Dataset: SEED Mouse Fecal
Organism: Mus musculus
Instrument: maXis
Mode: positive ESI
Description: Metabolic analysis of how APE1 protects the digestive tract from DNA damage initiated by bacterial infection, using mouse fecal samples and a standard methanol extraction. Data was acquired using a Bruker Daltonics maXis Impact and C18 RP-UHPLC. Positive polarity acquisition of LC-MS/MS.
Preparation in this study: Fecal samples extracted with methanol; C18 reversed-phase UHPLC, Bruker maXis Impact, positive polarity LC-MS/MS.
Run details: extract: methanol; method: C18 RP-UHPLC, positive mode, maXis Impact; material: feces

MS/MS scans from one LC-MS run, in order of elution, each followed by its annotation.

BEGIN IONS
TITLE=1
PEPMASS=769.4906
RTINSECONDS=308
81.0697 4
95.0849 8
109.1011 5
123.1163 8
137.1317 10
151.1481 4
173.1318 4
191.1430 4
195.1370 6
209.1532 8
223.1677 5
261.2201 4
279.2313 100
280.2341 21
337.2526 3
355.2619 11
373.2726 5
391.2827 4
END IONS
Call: No annotation.

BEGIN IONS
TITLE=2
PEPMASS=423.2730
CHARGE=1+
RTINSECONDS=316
133.1001 13 C10H13+
135.1173 12 C10H15+
145.1018 18 C11H13+
147.1168 17 C11H15+
157.0975 14
159.1158 17 C12H15+
163.1113 11
175.1123 11 C12H15O+
211.1486 12 C16H19+
335.2355 28
336.2400 16
341.2474 20 C23H33O2+
351.2327 11 C24H31O2+
353.2469 62
371.2571 100
372.2610 22
389.2660 51
405.2609 13
END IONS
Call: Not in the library, but it fragments like 3alpha,6beta,7beta,12alpha-Tetrahydroxy-5beta-cholan-24-oic Acid (CC(CCC(=O)O)C1CCC2C3C(O)C(O)C4CC(O)CCC4(C)C3CC(O)C12C) offset by -2.0157 = -H2. Formula C24H38O6, [M+H]+. The formula is firmer than the structure.

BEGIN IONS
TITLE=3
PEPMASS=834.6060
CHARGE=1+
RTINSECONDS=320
337.2514 4
355.2621 100 C24H35O2+
356.2655 27
357.2696 4
373.2724 100 C24H37O3+
374.2761 27
375.2798 4
391.2829 10 C24H39O4+
392.2862 3
426.3199 32 C24H44NO5+
427.3234 9
431.2753 38
432.2799 4
817.5789 3
END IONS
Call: Ion formula C48H84NO10+; adduct and structure open. Likely class: Steroids and steroid derivatives.

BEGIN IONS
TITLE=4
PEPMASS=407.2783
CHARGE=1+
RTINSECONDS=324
93.0695 25 C7H9+
95.0851 38 C7H11+
107.0855 26 C8H11+
119.0861 22 C9H11+
121.1011 26 C9H13+
133.0993 25 C10H13+
135.1162 21 C10H15+
145.1015 24 C11H13+
147.1159 22 C11H15+
159.1161 21 C12H15+
173.1315 20 C13H17+
199.1460 20 C15H19+
201.1641 24 C15H21+
213.1624 23 C16H21+
335.2359 56 C24H31O+
343.2616 41 C23H35O2+
353.2460 100 C24H33O2+
354.2477 19
END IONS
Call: Ion formula probably C24H39O5+. Likely class: Steroids and steroid derivatives.

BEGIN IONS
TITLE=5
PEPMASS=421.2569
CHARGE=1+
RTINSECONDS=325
95.0852 27 C7H11+
107.0847 16 C8H11+
119.0853 12 C9H11+
121.1007 15 C9H13+
123.0787 13
133.0996 19 C10H13+
145.1031 12
185.1304 10 C14H17+
199.1479 33 C15H19+
201.1619 26 C15H21+
211.1441 10
293.2247 12 C22H29+
321.2199 24 C23H29O+
339.2307 100 C23H31O2+
340.2362 27
353.2439 15
357.2416 51 C23H33O3+
358.2474 14
END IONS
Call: Level 3: related to the [M+H]+ ion of Digitoxigenin, CC12CCC(O)CC1CCC1C2CCC2(C)C(C3=CC(=O)OC3)CCC12O, with +CH2O2 (+46.0055 Da). That gives C24H36O6 ([M+H]+). The scaffold is a hypothesis.

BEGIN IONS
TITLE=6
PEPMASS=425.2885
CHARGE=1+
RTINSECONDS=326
93.0696 19 C7H9+
95.0858 33 C7H11+
107.0850 28 C8H11+
133.0997 22 C10H13+
135.1162 23 C10H15+
145.1006 25 C11H13+
147.1159 19 C11H15+
149.1331 23 C11H17+
173.1322 21 C13H17+
213.1636 25
215.1797 20
307.2427 19 C23H31+
325.2548 22
335.2372 52 C24H31O+
343.2625 23 C23H35O2+
353.2454 100 C24H33O2+
354.2499 30
371.2561 36 C24H35O3+
END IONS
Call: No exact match. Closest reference: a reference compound, CC(CCC(=O)O)C1CCC2C3C(=O)C(O)C4CC(O)CCC4(C)C3CCC12C ([M+H]+ 407.2792), shifted by +18.0106 (+H2O). Ion formula C24H41O6+. The link is tentative.

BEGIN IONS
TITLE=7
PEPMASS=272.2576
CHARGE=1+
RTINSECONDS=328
86.0609 13 C4H8NO+
88.0754 6 C4H10NO+
91.0541 7 C7H7+
100.0754 19 C5H10NO+
104.0686 4
106.0870 7 C4H12NO2+
111.0448 6
111.0817 5
121.1012 11 C9H13+
133.0988 9
137.0942 10 C9H13O+
157.0153 6
254.2463 100 C16H32NO+
255.2493 13
256.2595 13
272.2568 19 precursor
END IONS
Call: Ion C16H34NO2+, likely [M+H]+ of C16H33NO2; structure open.
Chance of each structure for C16H33NO2 [M+H]+: CCCCCCCCCCCCN1CCOC(O)C1 (in silico), p=0.11; not listed, p=0.89

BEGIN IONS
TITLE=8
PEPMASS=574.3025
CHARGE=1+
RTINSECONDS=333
85.0283 10 C4H5O2+
123.0427 16 C7H7O2+
144.1015 4 C7H14NO2+
305.2457 4
333.2410 30 C21H33O3+
334.2458 8
413.2330 2
435.2718 10
436.2764 2
494.3454 100 C28H48NO6+
495.3481 27
496.3517 5
END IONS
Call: Ion C28H48NO9S+, likely [M+H]+ of C28H47NO9S; structure open.
Chance of each structure for C28H47NO9S [M+H]+: C[N+](C)(C)CC(CC(=O)[O-])OC(=O)CCCCCCCCCCCCCCc1cc(O)cc(OS(=O)(=O)O)c1 (in silico), p=0.21; not listed, p=0.79

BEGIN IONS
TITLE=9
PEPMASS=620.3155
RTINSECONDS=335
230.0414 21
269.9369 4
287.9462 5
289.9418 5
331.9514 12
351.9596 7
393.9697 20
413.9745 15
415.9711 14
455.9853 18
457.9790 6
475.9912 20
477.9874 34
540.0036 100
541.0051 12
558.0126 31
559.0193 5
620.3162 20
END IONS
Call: No confident match or formula.

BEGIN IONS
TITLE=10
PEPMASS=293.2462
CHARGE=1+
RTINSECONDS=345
67.0548 18 C5H7+
79.0564 15
81.0698 57 C6H9+
83.0852 12 C6H11+
93.0684 24 C7H9+
95.0853 100 C7H11+
105.0691 10 C8H9+
107.0858 18 C8H11+
109.1003 51 C8H13+
119.0841 14 C9H11+
121.0995 23 C9H13+
131.0854 12 C10H11+
135.1161 15 C10H15+
145.0999 14 C11H13+
149.1315 14 C11H17+
151.1089 21
159.1149 19 C12H15+
173.1304 16
END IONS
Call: Ion C19H33O2+, likely [M+H]+ of C19H32O2; structure open. Likely class: Fatty Acyls.

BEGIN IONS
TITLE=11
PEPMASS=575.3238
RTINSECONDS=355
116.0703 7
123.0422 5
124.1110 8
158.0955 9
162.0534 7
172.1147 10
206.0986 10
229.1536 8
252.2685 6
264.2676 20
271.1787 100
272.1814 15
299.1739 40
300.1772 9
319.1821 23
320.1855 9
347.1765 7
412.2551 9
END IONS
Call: No confident match or formula.

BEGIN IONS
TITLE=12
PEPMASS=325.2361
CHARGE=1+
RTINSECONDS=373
93.0689 15 C7H9+
95.0849 15 C7H11+
107.0852 16 C8H11+
121.1006 12 C9H13+
123.0791 12 C8H11O+
133.1000 10 C10H13+
135.1171 16 C10H15+
137.0949 10 C9H13O+
153.0892 31 C9H13O2+
155.1048 16 C9H15O2+
195.1367 51 C12H19O2+
197.1519 10 C12H21O2+
209.1517 21 C13H21O2+
223.1660 27
279.2299 100 C18H31O2+
280.2333 14
307.2264 39 C19H31O3+
307.2623 20
END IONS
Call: Ion formula probably C19H33O4+.

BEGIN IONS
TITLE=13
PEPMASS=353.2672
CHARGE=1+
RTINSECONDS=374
93.0695 18 C7H9+
95.0847 15 C7H11+
107.0843 14 C8H11+
109.0634 13 C7H9O+
109.1012 14 C8H13+
121.1014 13 C9H13+
135.1164 12 C10H15+
147.1157 19 C11H15+
149.1315 18 C11H17+
163.1481 18 C12H19+
173.1318 20 C13H17+
191.1417 18 C13H19O+
209.1512 23 C13H21O2+
223.1672 14 C14H23O2+
261.2183 15 C18H29O+
307.2613 100 C20H35O2+
308.2675 16
335.2563 27 C21H35O3+
END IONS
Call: Ion C21H37O4+, likely [M+H]+ of C21H36O4; structure open.

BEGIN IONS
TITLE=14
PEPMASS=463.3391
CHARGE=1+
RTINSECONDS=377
121.1006 14 C9H13+
133.1004 11 C10H13+
151.0735 11 C9H11O2+
187.1485 12 C14H19+
195.0645 16 C10H11O4+
209.0791 13 C11H13O4+
215.1783 13 C16H23+
223.0948 12 C12H15O4+
237.1116 24 C13H17O4+
239.1795 11 C18H23+
249.1080 13
251.1293 15 C14H19O4+
293.1752 10 C17H25O4+
307.1851 14
339.2640 18
430.3120 40
445.3290 100 C28H45O4+
446.3320 28
END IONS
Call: Ion formula C28H47O5+; adduct and structure open.
Chance of each structure for C28H46O5 [M+H]+: CC(CCC(=O)OCC=CCO)C1CCC2C3CCC4CC(O)CCC4(C)C3CC(O)C12C, p=0.06; Hippuristanol, CC1CC2(OC3CC4C5CCC6CC(O)CCC6(C)C5C(O)CC4(C)C3C2(C)O)OC1(C)C, p=0.04; CC(CCC(=O)OCC=CCO)C1CCC2C3C(O)CC4CC(O)CCC4(C)C3CCC12C, p=0.04; not listed, p=0.86

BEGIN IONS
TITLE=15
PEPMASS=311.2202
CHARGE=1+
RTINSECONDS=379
105.0692 14 C8H9+
109.1019 8 C8H13+
121.0279 7 C7H5O2+
121.0998 8 C9H13+
123.0793 9 C8H11O+
125.0954 8 C8H13O+
133.0999 10 C10H13+
139.1102 9 C9H15O+
149.1305 9 C11H17+
153.0903 6 C9H13O2+
163.1070 7
165.1249 10
181.0811 8
187.1113 16
197.0449 7
265.2159 25 C17H29O2+
293.2098 100 C18H29O3+
294.2106 13
END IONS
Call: Ion formula C18H31O4+; adduct and structure open.

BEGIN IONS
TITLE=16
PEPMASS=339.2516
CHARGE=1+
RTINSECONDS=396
95.0848 9 C7H11+
97.0634 9 C6H9O+
107.0845 10 C8H11+
109.1009 12 C8H13+
123.0793 10 C8H11O+
135.1153 12 C10H15+
137.0960 9 C9H13O+
149.0948 9 C10H13O+
151.1099 9 C10H15O+
181.1196 12
209.0769 14
223.1662 12
265.2532 9 C18H33O+
293.2465 100 C19H33O2+
294.2484 10
321.2384 20 C20H33O3+
321.2744 11
337.2748 11
END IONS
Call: Ion C20H35O4+, likely [M+H]+ of C20H34O4; structure open.

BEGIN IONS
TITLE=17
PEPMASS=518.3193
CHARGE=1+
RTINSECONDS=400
86.0963 6 C5H12N+
104.1071 28 C5H14NO+
123.0431 4 C7H7O2+
123.0789 4
146.9806 16 C2H5NaO4P+
176.9908 4
181.0819 6 C8H14NaO3+
184.0720 100
195.0991 4
313.2730 11 C19H37O3+
314.2722 5
459.2455 64 C21H41NaO7P+
460.2506 16
461.2471 4
515.2703 6
515.3334 8
516.3317 4
518.3184 8 precursor
END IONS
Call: Ion formula C24H50NNaO7P+; adduct and structure open. Likely class: Glycerophospholipids.

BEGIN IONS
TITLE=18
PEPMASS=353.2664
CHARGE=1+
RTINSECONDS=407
93.0694 9 C7H9+
95.0843 9 C7H11+
97.0639 9 C6H9O+
97.1000 9 C7H13+
107.0847 8 C8H11+
109.0997 13 C8H13+
123.0790 9 C8H11O+
179.0314 10
181.1212 12 C11H17O2+
195.1360 16 C12H19O2+
223.1665 14 C14H23O2+
237.1839 19 C15H25O2+
251.1992 10 C16H27O2+
279.2659 11 C19H35O+
307.2614 100 C20H35O2+
308.2635 22
335.2562 66 C21H35O3+
336.2589 14
END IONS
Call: Ion C21H37O4+, likely [M+H]+ of C21H36O4; structure open.

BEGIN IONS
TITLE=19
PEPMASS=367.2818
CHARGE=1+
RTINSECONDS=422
69.0702 8 C5H9+
81.0697 6 C6H9+
93.0699 6 C7H9+
95.0855 7 C7H11+
107.0842 8 C8H11+
121.1002 12 C9H13+
125.0585 8 C7H9O2+
139.0739 8 C8H11O2+
149.1323 7 C11H17+
195.1353 9
237.1824 20 C15H25O2+
251.2003 8 C16H27O2+
265.2155 7 C17H29O2+
293.2815 7 C20H37O+
321.2760 100 C21H37O2+
322.2802 22
349.2702 70 C22H37O3+
350.2754 12
END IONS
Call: Ion C22H39O4+, likely [M+H]+ of C22H38O4; structure open.

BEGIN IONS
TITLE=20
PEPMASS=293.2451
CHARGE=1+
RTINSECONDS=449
67.0540 38 C5H7+
79.0543 17 C6H7+
81.0696 100 C6H9+
93.0691 25 C7H9+
95.0851 91 C7H11+
107.0854 15 C8H11+
109.1002 48 C8H13+
121.0991 24
123.1156 15 C9H15+
131.0841 20 C10H11+
133.1009 15 C10H13+
135.1160 18 C10H15+
145.1006 17 C11H13+
149.1306 18 C11H17+
159.1162 23 C12H15+
197.1521 20 C12H21O2+
211.1682 39 C13H23O2+
225.1806 26
END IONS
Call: Ion formula C19H33O2+; adduct and structure open.

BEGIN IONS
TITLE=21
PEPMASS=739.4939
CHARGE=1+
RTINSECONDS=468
86.0960 60 C5H12N+
116.0695 40 C5H10NO2+
120.0797 51
121.0825 7
123.0403 9 C2H7N2O4+
197.0774 7 C5H13N2O6+
233.1635 23 C14H21N2O+
261.1575 14 C15H21N2O2+
263.1363 100
264.1396 22
346.2726 25 C22H36NO2+
364.2815 18
459.3552 93
460.3582 41
477.3619 16 C23H49N4O6+
624.4290 6
737.4780 14
737.9807 9
END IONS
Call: Ion C42H67N4O7+, likely [M+H]+ of C42H66N4O7; structure open. Likely class: Carboxylic acids and derivatives.

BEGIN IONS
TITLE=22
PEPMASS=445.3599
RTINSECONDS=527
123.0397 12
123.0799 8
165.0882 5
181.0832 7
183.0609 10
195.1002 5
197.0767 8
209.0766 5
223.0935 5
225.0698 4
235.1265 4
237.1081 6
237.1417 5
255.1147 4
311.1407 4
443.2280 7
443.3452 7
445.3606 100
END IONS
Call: Unknown.

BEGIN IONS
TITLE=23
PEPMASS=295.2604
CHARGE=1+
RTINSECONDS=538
81.0688 42 C6H9+
83.0847 44 C6H11+
91.0525 29 C7H7+
93.0691 21 C7H9+
95.0846 100 C7H11+
97.0999 30 C7H13+
105.0686 22 C8H9+
107.0850 22 C8H11+
109.1004 47 C8H13+
119.0841 51 C9H11+
121.0997 29 C9H13+
133.1000 63 C10H13+
135.1161 26 C10H15+
161.1310 32 C12H17+
163.1458 24
179.0663 23
237.1079 34
293.1331 22
END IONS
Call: Ion formula C19H35O2+; adduct and structure open. Likely class: Fatty Acyls.
